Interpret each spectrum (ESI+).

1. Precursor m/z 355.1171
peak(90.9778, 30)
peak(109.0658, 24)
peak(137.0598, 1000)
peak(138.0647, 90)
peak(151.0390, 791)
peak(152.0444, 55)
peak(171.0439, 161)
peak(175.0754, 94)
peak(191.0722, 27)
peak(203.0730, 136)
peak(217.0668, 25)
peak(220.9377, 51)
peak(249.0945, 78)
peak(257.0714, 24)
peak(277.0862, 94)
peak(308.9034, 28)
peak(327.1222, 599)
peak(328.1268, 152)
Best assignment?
Ion formula C20H19O6+; adduct and structure open. Elutes at 3.0 min.
Candidates, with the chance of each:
- COc1cc(C2Oc3c(OC)cc(C=CC=O)cc3C2C=O)ccc1O as [M+H]+ (0.20)
- COc1cc(C=C(C=O)C(C=O)=Cc2ccc(O)c(OC)c2)ccc1O as [M+H]+ (0.08)
- COc1cc(C2OC(=O)C3C(c4ccc(O)c(OC)c4)OCC23)ccc1O as [M+H-H2O]+ (0.04)
- COc1cc(C(=O)C2COCC2C(=O)c2ccc(O)c(OC)c2)ccc1O as [M+H-H2O]+ (0.03)
- Preussidone, COc1cc(C2=CC(=O)C(C)(c3ccc(O)c(OC)c3)C2=O)ccc1O as [M+H]+ (0.03)
- something else (0.62)
Peak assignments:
- 327.1222 = C19H19O5+
- 277.0862 = C18H13O3+
- 175.0754 = C11H11O2+
- 171.0439 = C11H7O2+
- 151.0390 = C8H7O3+
- 137.0598 = C8H9O2+

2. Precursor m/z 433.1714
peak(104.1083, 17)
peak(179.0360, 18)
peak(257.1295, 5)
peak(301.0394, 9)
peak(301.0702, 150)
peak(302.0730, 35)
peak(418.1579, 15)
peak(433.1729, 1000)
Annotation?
No annotation. Elutes at 3.1 min.

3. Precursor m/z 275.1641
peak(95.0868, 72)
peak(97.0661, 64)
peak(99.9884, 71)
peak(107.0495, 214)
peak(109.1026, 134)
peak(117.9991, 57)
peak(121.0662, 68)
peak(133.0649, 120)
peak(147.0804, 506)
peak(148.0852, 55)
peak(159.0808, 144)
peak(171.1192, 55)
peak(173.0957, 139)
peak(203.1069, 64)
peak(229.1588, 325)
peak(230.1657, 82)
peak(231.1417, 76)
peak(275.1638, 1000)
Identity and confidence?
Ion formula C17H23O3+; adduct and structure open. Elutes at 2.9 min.
Peak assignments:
- 275.1638 = C17H23O3+ (precursor)
- 230.1657 = C16H22O+•
- 229.1588 = C16H21O+
- 203.1069 = C13H15O2+
- 173.0957 = C12H13O+
- 159.0808 = C11H11O+
- 147.0804 = C10H11O+
- 133.0649 = C9H9O+
- 107.0495 = C7H7O+
- 97.0661 = C6H9O+
- 95.0868 = C7H11+

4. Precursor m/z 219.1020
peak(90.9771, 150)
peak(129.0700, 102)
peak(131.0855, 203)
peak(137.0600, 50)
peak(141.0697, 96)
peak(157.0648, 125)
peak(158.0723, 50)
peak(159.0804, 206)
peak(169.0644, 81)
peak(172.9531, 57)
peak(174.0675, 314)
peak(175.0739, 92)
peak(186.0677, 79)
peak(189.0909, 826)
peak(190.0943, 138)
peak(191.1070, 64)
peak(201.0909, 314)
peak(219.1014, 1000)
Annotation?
Ion formula C13H15O3+; adduct and structure open. Elutes at 3.0 min.
Peak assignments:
- 219.1014 = C13H15O3+ (precursor)
- 201.0909 = C13H13O2+
- 191.1070 = C12H15O2+
- 189.0909 = C12H13O2+
- 174.0675 = C11H10O2+•
- 169.0644 = C12H9O+
- 159.0804 = C11H11O+
- 157.0648 = C11H9O+
- 141.0697 = C11H9+
- 137.0600 = C8H9O2+
- 131.0855 = C10H11+
- 129.0700 = C10H9+

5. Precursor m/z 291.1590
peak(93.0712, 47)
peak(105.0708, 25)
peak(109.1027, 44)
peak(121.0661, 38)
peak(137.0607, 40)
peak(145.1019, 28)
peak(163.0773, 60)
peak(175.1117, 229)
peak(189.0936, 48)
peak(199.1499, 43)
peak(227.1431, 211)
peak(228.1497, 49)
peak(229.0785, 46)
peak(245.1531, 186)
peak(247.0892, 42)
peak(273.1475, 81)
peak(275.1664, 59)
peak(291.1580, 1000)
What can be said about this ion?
Ion C17H23O4+, likely [M+H]+ of C17H22O4; structure open. Elutes at 2.9 min.
Peak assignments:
- 291.1580 = C17H23O4+ (precursor)
- 273.1475 = C17H21O3+
- 245.1531 = C16H21O2+
- 228.1497 = C16H20O+•
- 227.1431 = C16H19O+
- 175.1117 = C12H15O+
- 145.1019 = C11H13+
- 137.0607 = C8H9O2+
- 105.0708 = C8H9+

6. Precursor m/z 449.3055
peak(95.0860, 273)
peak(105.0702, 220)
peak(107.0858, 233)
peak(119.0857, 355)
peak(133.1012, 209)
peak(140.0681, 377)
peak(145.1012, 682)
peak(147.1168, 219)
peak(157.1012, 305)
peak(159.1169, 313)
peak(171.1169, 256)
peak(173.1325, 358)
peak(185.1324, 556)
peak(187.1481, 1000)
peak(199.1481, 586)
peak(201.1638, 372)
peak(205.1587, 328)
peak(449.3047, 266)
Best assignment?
Level 3: related to the [M+H-H2O]+ ion of 3-oxocycloart-22,24-dien-26-oic acid, CC(=CC=CC(C)C1CCC2(C)C3CCC4C(C)(C)C(=O)CCC45CC35CCC12C)C(=O)O, with +O -H2 (+13.9793 Da). 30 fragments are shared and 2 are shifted. That gives C30H41O3+. Treat the relationship as a lead only. Elutes at 3.1 min.
Peak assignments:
- 449.3047 = C30H41O3+ (precursor)
- 205.1587 = C14H21O+
- 201.1638 = C15H21+
- 199.1481 = C15H19+
- 187.1481 = C14H19+
- 185.1324 = C14H17+
- 173.1325 = C13H17+
- 171.1169 = C13H15+
- 159.1169 = C12H15+
- 157.1012 = C12H13+
- 147.1168 = C11H15+
- 145.1012 = C11H13+
- 119.0857 = C9H11+
- 107.0858 = C8H11+
- 105.0702 = C8H9+
- 95.0860 = C7H11+

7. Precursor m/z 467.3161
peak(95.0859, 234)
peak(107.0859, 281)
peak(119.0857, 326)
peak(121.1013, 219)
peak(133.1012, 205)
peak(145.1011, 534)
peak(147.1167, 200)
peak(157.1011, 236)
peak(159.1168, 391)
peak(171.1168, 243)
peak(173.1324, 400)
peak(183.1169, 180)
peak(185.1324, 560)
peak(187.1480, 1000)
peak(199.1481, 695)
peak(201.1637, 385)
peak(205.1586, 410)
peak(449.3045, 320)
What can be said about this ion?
Level 3: related to the [M+H]+ ion of Machaerogenin, CC1(CO)CC2C3=CCC4C5(C)CCC(O)C(C)(C)C5CCC4(C)C3(C)CCC23CC1OC3=O, with -H4 (-4.0313 Da). (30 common, 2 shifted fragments) Formula C30H42O4, [M+H]+. The scaffold is a hypothesis. Elutes at 3.1 min.
Peak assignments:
- 205.1586 = C14H21O+
- 201.1637 = C15H21+
- 199.1481 = C15H19+
- 187.1480 = C14H19+
- 185.1324 = C14H17+
- 183.1169 = C14H15+
- 173.1324 = C13H17+
- 171.1168 = C13H15+
- 159.1168 = C12H15+
- 157.1011 = C12H13+
- 147.1167 = C11H15+
- 145.1011 = C11H13+
- 119.0857 = C9H11+
- 107.0859 = C8H11+
- 95.0859 = C7H11+

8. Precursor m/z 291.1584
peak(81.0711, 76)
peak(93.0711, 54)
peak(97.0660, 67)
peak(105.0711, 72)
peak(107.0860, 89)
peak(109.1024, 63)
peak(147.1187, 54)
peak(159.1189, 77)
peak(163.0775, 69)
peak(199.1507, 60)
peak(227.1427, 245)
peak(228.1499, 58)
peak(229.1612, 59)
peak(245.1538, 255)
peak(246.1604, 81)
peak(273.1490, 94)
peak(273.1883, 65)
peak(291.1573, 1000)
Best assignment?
Ion C17H23O4+, likely [M+H]+ of C17H22O4; structure open. Elutes at 3.3 min.
Peak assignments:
- 291.1573 = C17H23O4+ (precursor)
- 273.1490 = C17H21O3+
- 246.1604 = C16H22O2+•
- 245.1538 = C16H21O2+
- 228.1499 = C16H20O+•
- 227.1427 = C16H19O+
- 109.1024 = C8H13+
- 107.0860 = C8H11+
- 105.0711 = C8H9+
- 97.0660 = C6H9O+
- 93.0711 = C7H9+
- 81.0711 = C6H9+

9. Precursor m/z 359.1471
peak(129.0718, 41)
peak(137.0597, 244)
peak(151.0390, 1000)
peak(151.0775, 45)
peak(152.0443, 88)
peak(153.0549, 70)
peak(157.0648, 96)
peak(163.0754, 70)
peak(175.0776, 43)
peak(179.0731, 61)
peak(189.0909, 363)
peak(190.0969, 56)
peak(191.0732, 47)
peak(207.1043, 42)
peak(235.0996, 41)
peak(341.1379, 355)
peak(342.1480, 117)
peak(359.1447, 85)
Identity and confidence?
Ion C20H23O6+, likely [M+H]+ of C20H22O6; structure open. Elutes at 3.1 min.
Candidates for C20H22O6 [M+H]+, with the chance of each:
- COc1cc(C(=O)C2COC(c3ccc(O)c(OC)c3)C2C)ccc1O (0.04)
- COc1cc(CC2COCC2C(=O)c2ccc(O)c(OC)c2)ccc1O (0.04)
- pinoresinol, COc1cc(C2OCC3C(c4ccc(O)c(OC)c4)OCC23)ccc1O (0.03)
- something else (0.89)
Peak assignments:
- 342.1480 = C20H22O5+•
- 341.1379 = C20H21O5+
- 189.0909 = C12H13O2+
- 163.0754 = C10H11O2+
- 157.0648 = C11H9O+
- 153.0549 = C8H9O3+
- 151.0390 = C8H7O3+
- 137.0597 = C8H9O2+

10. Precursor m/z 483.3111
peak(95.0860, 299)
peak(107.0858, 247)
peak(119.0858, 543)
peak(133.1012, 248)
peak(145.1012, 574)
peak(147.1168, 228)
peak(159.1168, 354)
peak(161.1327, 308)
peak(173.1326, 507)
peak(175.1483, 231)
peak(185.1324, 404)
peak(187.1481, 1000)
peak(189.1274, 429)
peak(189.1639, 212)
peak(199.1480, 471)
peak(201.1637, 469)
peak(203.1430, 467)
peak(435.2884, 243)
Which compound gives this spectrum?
Ion formula C30H43O5+; adduct and structure open. Elutes at 3.3 min.
Peak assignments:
- 435.2884 = C29H39O3+
- 203.1430 = C14H19O+
- 201.1637 = C15H21+
- 199.1480 = C15H19+
- 189.1639 = C14H21+
- 189.1274 = C13H17O+
- 187.1481 = C14H19+
- 185.1324 = C14H17+
- 175.1483 = C13H19+
- 173.1326 = C13H17+
- 161.1327 = C12H17+
- 159.1168 = C12H15+
- 147.1168 = C11H15+
- 145.1012 = C11H13+
- 119.0858 = C9H11+
- 107.0858 = C8H11+
- 95.0860 = C7H11+

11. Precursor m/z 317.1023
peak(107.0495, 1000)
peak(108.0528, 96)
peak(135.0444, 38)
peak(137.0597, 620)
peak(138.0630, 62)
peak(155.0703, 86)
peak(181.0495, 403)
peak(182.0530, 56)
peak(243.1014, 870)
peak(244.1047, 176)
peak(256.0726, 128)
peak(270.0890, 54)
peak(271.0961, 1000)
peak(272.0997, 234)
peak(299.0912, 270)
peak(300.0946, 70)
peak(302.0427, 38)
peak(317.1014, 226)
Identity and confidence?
Ion C17H17O6+, likely [M+H]+ of C17H16O6; structure open. Elutes at 3.4 min.
Candidates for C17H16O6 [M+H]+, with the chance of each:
- 6-Methyl-7-O-methylaromadendrin, COc1cc2c(c(O)c1C)C(=O)C(O)C(c1ccc(O)cc1)O2 (0.06)
- COc1cc(OC)c2c(c1)OC(O)(Cc1ccc(O)cc1)C2=O (in silico) (0.05)
- UNII-2NV2ISC8M2, COc1cc(OC)c2c(c1)OC(c1ccc(O)cc1)C(O)C2=O (0.03)
- something else (0.86)
Peak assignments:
- 317.1014 = C17H17O6+ (precursor)
- 299.0912 = C17H15O5+
- 271.0961 = C16H15O4+
- 256.0726 = C15H12O4+•
- 243.1014 = C15H15O3+
- 181.0495 = C9H9O4+
- 155.0703 = C8H11O3+
- 137.0597 = C8H9O2+
- 107.0495 = C7H7O+

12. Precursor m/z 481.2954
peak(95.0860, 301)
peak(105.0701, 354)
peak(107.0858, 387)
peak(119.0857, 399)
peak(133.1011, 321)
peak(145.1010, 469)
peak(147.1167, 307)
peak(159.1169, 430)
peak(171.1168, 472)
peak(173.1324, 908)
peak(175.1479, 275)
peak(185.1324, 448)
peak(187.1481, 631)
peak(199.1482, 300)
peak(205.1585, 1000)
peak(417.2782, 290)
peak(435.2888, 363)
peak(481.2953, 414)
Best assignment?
Ion formula C30H41O5+; adduct and structure open. Elutes at 3.3 min.
Peak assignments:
- 481.2953 = C30H41O5+ (precursor)
- 435.2888 = C29H39O3+
- 417.2782 = C29H37O2+
- 205.1585 = C14H21O+
- 199.1482 = C15H19+
- 187.1481 = C14H19+
- 185.1324 = C14H17+
- 175.1479 = C13H19+
- 173.1324 = C13H17+
- 171.1168 = C13H15+
- 159.1169 = C12H15+
- 147.1167 = C11H15+
- 145.1010 = C11H13+
- 119.0857 = C9H11+
- 107.0858 = C8H11+
- 105.0701 = C8H9+
- 95.0860 = C7H11+

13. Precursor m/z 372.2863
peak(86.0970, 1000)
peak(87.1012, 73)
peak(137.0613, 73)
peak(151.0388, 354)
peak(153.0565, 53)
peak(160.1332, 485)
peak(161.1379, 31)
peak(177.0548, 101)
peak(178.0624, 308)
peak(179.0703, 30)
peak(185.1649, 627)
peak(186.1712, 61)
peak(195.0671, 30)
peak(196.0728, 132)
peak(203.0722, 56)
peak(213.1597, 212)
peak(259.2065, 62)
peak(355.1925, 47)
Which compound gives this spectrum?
Ion C19H38N3O4+, likely [M+H]+ of C19H37N3O4; structure open. Elutes at 3.2 min.
Peak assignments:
- 259.2065 = C18H27O+
- 213.1597 = C11H21N2O2+
- 185.1649 = C10H21N2O+
- 177.0548 = C10H9O3+
- 160.1332 = C8H18NO2+
- 151.0388 = C8H7O3+
- 86.0970 = C5H12N+

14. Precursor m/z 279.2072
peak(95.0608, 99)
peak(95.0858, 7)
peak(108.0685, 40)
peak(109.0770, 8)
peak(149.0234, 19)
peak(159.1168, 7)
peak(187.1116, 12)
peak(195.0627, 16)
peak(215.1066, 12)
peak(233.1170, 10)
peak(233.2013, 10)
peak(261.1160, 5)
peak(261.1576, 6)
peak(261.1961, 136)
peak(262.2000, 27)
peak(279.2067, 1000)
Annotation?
Ion formula C16H27N2O2+; adduct and structure open. Elutes at 3.5 min.
Peak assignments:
- 279.2067 = C16H27N2O2+ (precursor)
- 261.1961 = C16H25N2O+
- 233.2013 = C15H25N2+
- 187.1116 = C13H15O+
- 159.1168 = C12H15+
- 109.0770 = C6H9N2+
- 108.0685 = C6H8N2+•
- 95.0858 = C7H11+
- 95.0608 = C5H7N2+

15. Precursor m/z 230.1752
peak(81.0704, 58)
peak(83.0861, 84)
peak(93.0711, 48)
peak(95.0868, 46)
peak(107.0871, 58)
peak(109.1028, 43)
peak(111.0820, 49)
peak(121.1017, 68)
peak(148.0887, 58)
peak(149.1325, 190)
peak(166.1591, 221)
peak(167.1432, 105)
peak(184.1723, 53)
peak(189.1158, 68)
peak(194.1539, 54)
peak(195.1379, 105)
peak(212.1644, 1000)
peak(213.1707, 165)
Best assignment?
Ion C12H24NO3+, likely [M+H]+ of C12H23NO3; structure open. Likely class: Fatty Acyls. Elutes at 3.4 min.
Candidates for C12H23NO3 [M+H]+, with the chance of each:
- 12-amino-12-oxododecanoic acid, NC(=O)CCCCCCCCCCC(=O)O (in silico) (0.21)
- something else (0.79)
Peak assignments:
- 212.1644 = C12H22NO2+
- 195.1379 = C12H19O2+
- 194.1539 = C12H20NO+
- 167.1432 = C11H19O+
- 166.1591 = C11H20N+
- 149.1325 = C11H17+
- 95.0868 = C7H11+
- 93.0711 = C7H9+
- 83.0861 = C6H11+
- 81.0704 = C6H9+

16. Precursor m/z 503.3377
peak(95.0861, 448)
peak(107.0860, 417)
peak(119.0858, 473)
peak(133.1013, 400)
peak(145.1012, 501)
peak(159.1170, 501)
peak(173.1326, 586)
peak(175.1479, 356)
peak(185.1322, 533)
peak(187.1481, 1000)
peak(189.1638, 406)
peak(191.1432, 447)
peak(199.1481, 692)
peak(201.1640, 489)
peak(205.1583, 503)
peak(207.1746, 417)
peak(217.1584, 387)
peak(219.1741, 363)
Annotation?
Ion C30H47O6+, likely [M+H]+ of C30H46O6; structure open. Elutes at 3.2 min.
Peak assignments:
- 219.1741 = C15H23O+
- 217.1584 = C15H21O+
- 207.1746 = C14H23O+
- 205.1583 = C14H21O+
- 201.1640 = C15H21+
- 199.1481 = C15H19+
- 191.1432 = C13H19O+
- 189.1638 = C14H21+
- 187.1481 = C14H19+
- 185.1322 = C14H17+
- 175.1479 = C13H19+
- 173.1326 = C13H17+
- 159.1170 = C12H15+
- 145.1012 = C11H13+
- 119.0858 = C9H11+
- 107.0860 = C8H11+
- 95.0861 = C7H11+

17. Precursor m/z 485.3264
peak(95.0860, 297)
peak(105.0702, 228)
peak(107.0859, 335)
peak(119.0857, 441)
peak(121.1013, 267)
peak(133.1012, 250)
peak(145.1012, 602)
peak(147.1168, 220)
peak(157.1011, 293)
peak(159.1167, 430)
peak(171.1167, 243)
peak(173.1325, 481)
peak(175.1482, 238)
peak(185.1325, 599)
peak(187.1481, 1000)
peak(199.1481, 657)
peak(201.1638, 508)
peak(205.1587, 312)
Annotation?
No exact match. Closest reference: Machaerogenin, CC1(CO)CC2C3=CCC4C5(C)CCC(O)C(C)(C)C5CCC4(C)C3(C)CCC23CC1OC3=O ([M+H]+ 471.3469), shifted by +13.9793 (+O -H2). 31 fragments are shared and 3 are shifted. Formula C30H44O5, [M+H]+. Likely change: CH2 oxidized to a carbonyl. Treat the relationship as a lead only. Elutes at 3.1 min.
Peak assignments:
- 205.1587 = C14H21O+
- 201.1638 = C15H21+
- 199.1481 = C15H19+
- 187.1481 = C14H19+
- 185.1325 = C14H17+
- 175.1482 = C13H19+
- 173.1325 = C13H17+
- 171.1167 = C13H15+
- 159.1167 = C12H15+
- 157.1011 = C12H13+
- 147.1168 = C11H15+
- 145.1012 = C11H13+
- 119.0857 = C9H11+
- 107.0859 = C8H11+
- 105.0702 = C8H9+
- 95.0860 = C7H11+

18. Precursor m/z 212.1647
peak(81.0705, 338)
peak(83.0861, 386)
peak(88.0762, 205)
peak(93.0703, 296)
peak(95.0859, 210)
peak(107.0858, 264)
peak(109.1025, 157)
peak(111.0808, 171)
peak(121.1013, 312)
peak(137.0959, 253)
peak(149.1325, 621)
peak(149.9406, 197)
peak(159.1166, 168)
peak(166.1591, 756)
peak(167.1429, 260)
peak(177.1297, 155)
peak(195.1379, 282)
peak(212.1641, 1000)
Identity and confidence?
Ion formula C12H22NO2+; adduct and structure open. Elutes at 3.4 min.
Peak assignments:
- 212.1641 = C12H22NO2+ (precursor)
- 195.1379 = C12H19O2+
- 167.1429 = C11H19O+
- 166.1591 = C11H20N+
- 159.1166 = C12H15+
- 149.1325 = C11H17+
- 137.0959 = C9H13O+
- 111.0808 = C7H11O+
- 109.1025 = C8H13+
- 107.0858 = C8H11+
- 95.0859 = C7H11+
- 93.0703 = C7H9+
- 88.0762 = C4H10NO+
- 83.0861 = C6H11+
- 81.0705 = C6H9+

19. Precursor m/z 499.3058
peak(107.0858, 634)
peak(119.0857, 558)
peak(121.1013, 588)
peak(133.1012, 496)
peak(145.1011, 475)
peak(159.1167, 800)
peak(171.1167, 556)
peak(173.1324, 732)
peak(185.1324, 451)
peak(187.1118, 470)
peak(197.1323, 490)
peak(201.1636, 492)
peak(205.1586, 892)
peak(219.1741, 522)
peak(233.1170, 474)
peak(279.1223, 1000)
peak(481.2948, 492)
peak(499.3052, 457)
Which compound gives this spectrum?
Ion formula C30H43O6+; adduct and structure open. Elutes at 3.3 min.
Peak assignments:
- 499.3052 = C30H43O6+ (precursor)
- 481.2948 = C30H41O5+
- 279.1223 = C15H19O5+
- 233.1170 = C14H17O3+
- 219.1741 = C15H23O+
- 205.1586 = C14H21O+
- 201.1636 = C15H21+
- 197.1323 = C15H17+
- 187.1118 = C13H15O+
- 185.1324 = C14H17+
- 173.1324 = C13H17+
- 171.1167 = C13H15+
- 159.1167 = C12H15+
- 145.1011 = C11H13+
- 119.0857 = C9H11+
- 107.0858 = C8H11+

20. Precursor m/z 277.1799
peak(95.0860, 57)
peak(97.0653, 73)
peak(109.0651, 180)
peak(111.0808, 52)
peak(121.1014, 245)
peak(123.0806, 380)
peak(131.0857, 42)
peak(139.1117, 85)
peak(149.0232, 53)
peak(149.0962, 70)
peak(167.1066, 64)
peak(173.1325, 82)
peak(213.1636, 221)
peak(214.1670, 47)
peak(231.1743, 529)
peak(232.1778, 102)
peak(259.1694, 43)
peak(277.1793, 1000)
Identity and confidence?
Ion formula C17H25O3+; adduct and structure open. Elutes at 3.2 min.
Peak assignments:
- 277.1793 = C17H25O3+ (precursor)
- 259.1694 = C17H23O2+
- 231.1743 = C16H23O+
- 213.1636 = C16H21+
- 173.1325 = C13H17+
- 167.1066 = C10H15O2+
- 149.0962 = C10H13O+
- 149.0232 = C8H5O3+
- 139.1117 = C9H15O+
- 131.0857 = C10H11+
- 123.0806 = C8H11O+
- 111.0808 = C7H11O+
- 109.0651 = C7H9O+
- 97.0653 = C6H9O+
- 95.0860 = C7H11+

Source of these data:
Source given for the study: Homo sapiens
Instrument: Q Exactive
Preparation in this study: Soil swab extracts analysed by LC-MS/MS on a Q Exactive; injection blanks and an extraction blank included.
Health: pre rupture
Time: 0 days since placement
Setting: pine forest
Treatment: corpse decomposition
Material: soil beneath corpse left hip
Project: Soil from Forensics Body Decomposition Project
Tags: Corpse, Swab, Decomposition
